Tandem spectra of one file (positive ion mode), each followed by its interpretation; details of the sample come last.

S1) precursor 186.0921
79.0187  2 = C5H3O+ (loss of C7H9N)
84.9606  1
110.0972  3
144.0813  28 = C10H10N+ (loss of C2H2O)
154.0868  5
158.0969  3 = C11H12N+ (loss of CO)
168.0814  10 = C12H10N+ (loss of H2O)
186.0920  100 = C12H12NO+ precursor
Assignment: Likely formula C12H11NO ([M+H]+, ion C12H12NO+). Observed at 4.0 min.

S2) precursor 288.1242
111.0448  27 = C6H7O2+ (loss of C10H11NO2)
130.0659  6 = C9H8N+ (loss of C7H10O4)
132.0448  7 = C8H6NO+ (loss of C8H12O3)
132.0815  15 = C9H10N+ (loss of C7H8O4)
146.0606  29 = C9H8NO+ (loss of C7H10O3)
160.0763  100 = C10H10NO+ (loss of C6H8O3)
164.0780  6
176.0714  7 = C10H10NO2+ (loss of C6H8O2)
177.0791  57 = C10H11NO2+•
178.0869  54 = C10H12NO2+ (loss of C6H6O2)
190.0871  7 = C11H12NO2+ (loss of C5H6O2)
220.0354  46
235.1341  7
252.1035  7 = C16H14NO2+ (loss of 2 H2O)
253.1447  6
270.0785  7
270.1140  12 = C16H16NO3+ (loss of H2O)
288.1244  14 = C16H18NO4+ precursor
Assignment: Likely formula C16H17NO4 ([M+H]+, ion C16H18NO4+). Observed at 3.9 min.

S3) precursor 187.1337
81.0708  17 = C6H9+ (loss of C4H10O3)
85.0657  8 = C5H9O+ (loss of C5H10O2)
91.0551  11 = C7H7+ (loss of C3H12O3)
93.0707  11 = C7H9+ (loss of C3H10O3)
99.0449  6 = C5H7O2+ (loss of C5H12O)
105.0706  11 = C8H9+ (loss of C2H10O3)
107.0863  29 = C8H11+ (loss of C2H8O3)
109.0656  8 = C7H9O+ (loss of C3H10O2)
109.1019  83 = C8H13+ (loss of C2H6O3)
123.1175  23 = C9H15+ (loss of CH2O2 + H2O)
125.0967  5 = C8H13O+ (loss of C2H6O2)
127.0760  19 = C7H11O2+ (loss of C3H8O)
133.1018  87 = C10H13+ (loss of 3 H2O)
151.1123  100 = C10H15O+ (loss of 2 H2O)
169.1229  28 = C10H17O2+ (loss of H2O)
187.1334  6 = C10H19O3+ precursor
Assignment: Likely formula C10H18O3 ([M+H]+, ion C10H19O3+). Observed at 4.0 min.

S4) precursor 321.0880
259.0875  16 = C17H11N2O+ (loss of CH2O3)
277.0981  15 = C17H13N2O2+ (loss of CO2)
285.0665  2
303.0772  21 = C18H11N2O3+ (loss of H2O)
321.0881  100 = C18H13N2O4+ precursor
Assignment: Likely formula C18H12N2O4 ([M+H]+, ion C18H13N2O4+). Observed at 4.0 min.

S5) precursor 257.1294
81.0697  5 = C6H9+ (loss of C9H8N2O2)
82.0648  13 = C5H8N+ (loss of C10H9NO2)
91.0539  14 = C7H7+ (loss of C8H10N2O2)
95.0852  6 = C7H11+ (loss of C8H6N2O2)
138.0793  12 = C7H10N2O+•
163.0733  10
166.0742  7
172.1127  4 = C12H14N+ (loss of C3H3NO2)
185.0717  7 = C11H9N2O+ (loss of C4H8O)
197.0715  8 = C12H9N2O+ (loss of C3H8O)
201.1394  33 = C13H17N2+ (loss of C2O2)
212.1077  4 = C14H14NO+ (loss of CH3NO)
229.1344  100 = C14H17N2O+ (loss of CO)
257.1291  70 = C15H17N2O2+ precursor
Assignment: The ion is C15H17N2O2+. Likely class: Carboxylic acids and derivatives. Observed at 4.0 min.

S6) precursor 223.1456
82.0660  14 = C5H8N+ (loss of C7H11NO2)
138.1282  4 = C9H16N+ (loss of C3H3NO2)
167.1549  24 = C10H19N2+ (loss of C2O2)
195.1499  100 = C11H19N2O+ (loss of CO)
223.1449  44 = C12H19N2O2+ precursor
Assignment: The ion is C12H19N2O2+. Likely class: Carboxylic acids and derivatives. Observed at 4.0 min.

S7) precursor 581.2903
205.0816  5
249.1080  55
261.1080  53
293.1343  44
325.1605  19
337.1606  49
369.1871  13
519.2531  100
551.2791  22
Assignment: No confident match or formula. Observed at 4.1 min.

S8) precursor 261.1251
98.0609  17 = C5H8NO+ (loss of C9H9NO2)
107.0499  23 = C7H7O+ (loss of C7H10N2O2)
120.0814  6 = C8H10N+ (loss of C6H7NO3)
130.0658  17 = C9H8N+ (loss of C5H9NO3)
136.0763  81 = C8H10NO+ (loss of C6H7NO2)
144.0450  9 = C9H6NO+ (loss of C5H11NO2)
144.0812  7 = C10H10N+ (loss of C4H7NO3)
146.0605  15 = C9H8NO+ (loss of C5H9NO2)
155.0820  14 = C7H11N2O2+ (loss of C7H6O)
159.0923  57 = C10H11N2+ (loss of C4H6O3)
170.0611  6 = C11H8NO+ (loss of C3H9NO2)
187.0871  6 = C11H11N2O+ (loss of C3H6O2)
188.0714  79 = C11H10NO2+ (loss of C3H7NO)
205.0979  18 = C11H13N2O2+ (loss of C3H4O)
215.1187  32 = C13H15N2O+ (loss of CH2O2)
220.0353  43
233.1301  8 = C13H17N2O2+ (loss of CO)
261.1247  100 = C14H17N2O3+ precursor
Assignment: Likely formula C14H16N2O3 ([M+H]+, ion C14H17N2O3+). Observed at 4.0 min.
Chance of each structure for C14H16N2O3 [M+H]+: 22% cyclo(tyrosyl-prolyl), O=C1NC(Cc2ccc(O)cc2)C(=O)N2CCCC12; 7% 3-(1H-indol-3-yl)-2-(propanoylamino)propanoic acid, CCC(=O)NC(Cc1c[nH]c2ccccc12)C(=O)O (in silico); 71% not listed

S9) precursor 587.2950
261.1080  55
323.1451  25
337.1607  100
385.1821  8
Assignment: No annotation. Observed at 4.0 min.

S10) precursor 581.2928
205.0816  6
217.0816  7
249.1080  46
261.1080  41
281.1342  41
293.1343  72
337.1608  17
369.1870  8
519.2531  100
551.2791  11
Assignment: No annotation. Observed at 4.1 min.

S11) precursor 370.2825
101.0606  12 = C5H9O2+
102.0558  5
103.0762  100 = C5H11O2+
115.0761  19 = C6H11O2+
117.0917  57 = C6H13O2+
151.0732  7
161.1179  42 = C8H17O3+
175.1336  15 = C9H19O3+ (loss of C8H21NO4)
183.0594  15
211.0547  8
211.0874  7
219.1602  11
237.1696  5
238.1072  9
301.1459  5
329.1393  14
347.1503  10
353.2546  37 = C17H37O7+ (loss of NH3)
Assignment: Likely formula C17H36O7 ([M+NH4]+, ion C17H40NO7+). Likely class: Organooxygen compounds. Observed at 4.1 min.
Chance of each structure for C17H36O7 [M+NH4]+: 7% CC(O)COC(C)COC(C)COC(C)COC(C)COCCO (in silico); 3% OCCCOCCCOCCCOCCCOCCOCCCO (in silico); 90% not listed

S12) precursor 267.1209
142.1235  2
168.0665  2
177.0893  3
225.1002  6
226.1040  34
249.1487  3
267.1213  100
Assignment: Unknown. Observed at 4.0 min.

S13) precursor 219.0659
131.0497  5 = C9H7O+ (loss of C3H4O3)
145.0654  11 = C10H9O+ (loss of C2H2O3)
147.0446  5 = C9H7O2+ (loss of C3H4O2)
173.0604  33 = C11H9O2+ (loss of CH2O2)
219.0660  100 = C12H11O4+ precursor
Assignment: Likely formula C12H10O4 ([M+H]+, ion C12H11O4+). Observed at 3.9 min.

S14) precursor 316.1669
86.0974  11 = C5H12N+
130.0657  19 = C9H8N+ (loss of C8H14N2O3)
134.0607  9 = C8H8NO+ (loss of C9H14N2O2)
146.0608  11 = C9H8NO+ (loss of C8H14N2O2)
155.1185  15 = C8H15N2O+ (loss of C9H7NO2)
157.0766  23 = C10H9N2+ (loss of C7H13NO3)
158.0606  15 = C10H8NO+ (loss of C7H14N2O2)
171.1136  30 = C8H15N2O2+ (loss of C9H7NO)
175.0873  32 = C10H11N2O+ (loss of C7H11NO2)
183.1138  11 = C9H15N2O2+ (loss of C8H7NO)
185.0718  5 = C11H9N2O+ (loss of C6H13NO2)
239.0902  17
243.1503  18 = C15H19N2O+ (loss of C2H3NO2)
252.0555  9
270.1612  31 = C16H20N3O+ (loss of CH2O2)
288.1721  8 = C16H22N3O2+ (loss of CO)
298.1561  100 = C17H20N3O2+ (loss of H2O)
316.1656  56 = C17H22N3O3+ precursor
Assignment: [M+H]+ of C17H21N3O3; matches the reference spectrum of CC(C)CC1NC(=O)C2CC3(O)c4ccccc4NC3N2C1=O. Stereochemistry is not determined. (Organoheterocyclic compounds / Indoles and derivatives). Observed at 3.9 min.

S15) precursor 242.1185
82.0661  2 = C5H8N+ (loss of C10H8O2)
83.0501  16 = C5H7O+ (loss of C10H9NO)
86.0972  3
132.0814  3 = C9H10N+ (loss of C6H6O2)
160.0764  48 = C10H10NO+ (loss of C5H6O)
167.0708  2
182.0900  2
183.1050  2
186.0922  18 = C12H12NO+ (loss of C3H4O)
196.1133  3 = C14H14N+ (loss of CH2O2)
196.1534  7
207.1384  2
214.0874  12 = C13H12NO2+ (loss of C2H4)
214.1221  3
242.1185  100 = C15H16NO2+ precursor
Assignment: The ion is C15H16NO2+. Observed at 4.1 min.

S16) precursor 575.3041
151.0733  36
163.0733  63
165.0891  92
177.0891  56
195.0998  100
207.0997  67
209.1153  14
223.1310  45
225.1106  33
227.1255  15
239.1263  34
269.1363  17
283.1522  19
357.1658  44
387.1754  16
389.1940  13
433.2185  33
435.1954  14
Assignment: No confident match or formula. Observed at 4.0 min.

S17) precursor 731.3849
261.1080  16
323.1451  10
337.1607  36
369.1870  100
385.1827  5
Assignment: Unassigned. Observed at 4.1 min.

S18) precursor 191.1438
81.0708  5 = C6H9+ (loss of C7H10O)
91.0551  6 = C7H7+ (loss of C6H12O)
93.0708  5 = C7H9+ (loss of C6H10O)
95.0865  4 = C7H11+ (loss of C6H8O)
105.0707  22 = C8H9+ (loss of C5H10O)
107.0863  6 = C8H11+ (loss of C5H8O)
119.0862  5 = C9H11+ (loss of C4H8O)
131.0862  21 = C10H11+ (loss of C3H8O)
133.1018  100 = C10H13+ (loss of C3H6O)
145.1018  11 = C11H13+ (loss of C2H6O)
147.1174  6 = C11H15+ (loss of C2H4O)
149.1332  5 = C11H17+ (loss of C2H2O)
173.1333  34 = C13H17+ (loss of H2O)
191.1437  16 = C13H19O+ precursor
Assignment: The ion is C13H19O+. Observed at 4.1 min.

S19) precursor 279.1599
81.0708  12 = C6H9+ (loss of C10H14O4)
93.0708  10 = C7H9+ (loss of C9H14O4)
95.0864  8 = C7H11+ (loss of C9H12O4)
107.0863  12 = C8H11+ (loss of C8H12O4)
109.1020  7 = C8H13+ (loss of C8H10O4)
121.1019  22 = C9H13+ (loss of C7H10O4)
125.0240  7 = C6H5O3+ (loss of C10H18O)
135.1175  9 = C10H15+ (loss of C6H8O4)
141.0552  15 = C7H9O3+ (loss of C9H14O)
145.1017  8 = C11H13+ (loss of C5H10O4)
151.1123  8 = C10H15O+ (loss of C6H8O3)
153.0553  41 = C8H9O3+ (loss of C8H14O)
163.1125  11 = C11H15O+ (loss of C5H8O3)
181.1230  9 = C11H17O2+ (loss of C5H6O2)
205.1230  10 = C13H17O2+ (loss of C3H6O2)
223.1337  17 = C13H19O3+ (loss of C3H4O)
237.1496  19 = C14H21O3+ (loss of C2H2O)
279.1601  100 = C16H23O4+ precursor
Assignment: The ion is C16H23O4+. Observed at 4.1 min.

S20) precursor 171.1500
81.0708  9 = C6H9+ (loss of C3H10N2O)
83.0864  10 = C6H11+ (loss of C3H8N2O)
88.9535  5
89.0718  65 = C3H9N2O+ (loss of C6H10)
153.1281  4
171.1499  100 = C9H19N2O+ precursor
Assignment: Likely formula C9H18N2O ([M+H]+, ion C9H19N2O+). Observed at 4.0 min.
Chance of each structure for C9H18N2O [M+H]+: 10% 3-Cyclohexyl-1,1-dimethylurea, CN(C)C(=O)NC1CCCCC1; 90% not listed

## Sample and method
Sample origin: Epicoccum nigrum
Acquired on: Q Exactive
Preparation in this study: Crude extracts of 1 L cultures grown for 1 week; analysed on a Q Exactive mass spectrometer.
Setting: dark
Strain: cf0051
Material: crude extract of culture
Time: 1 week
Dataset: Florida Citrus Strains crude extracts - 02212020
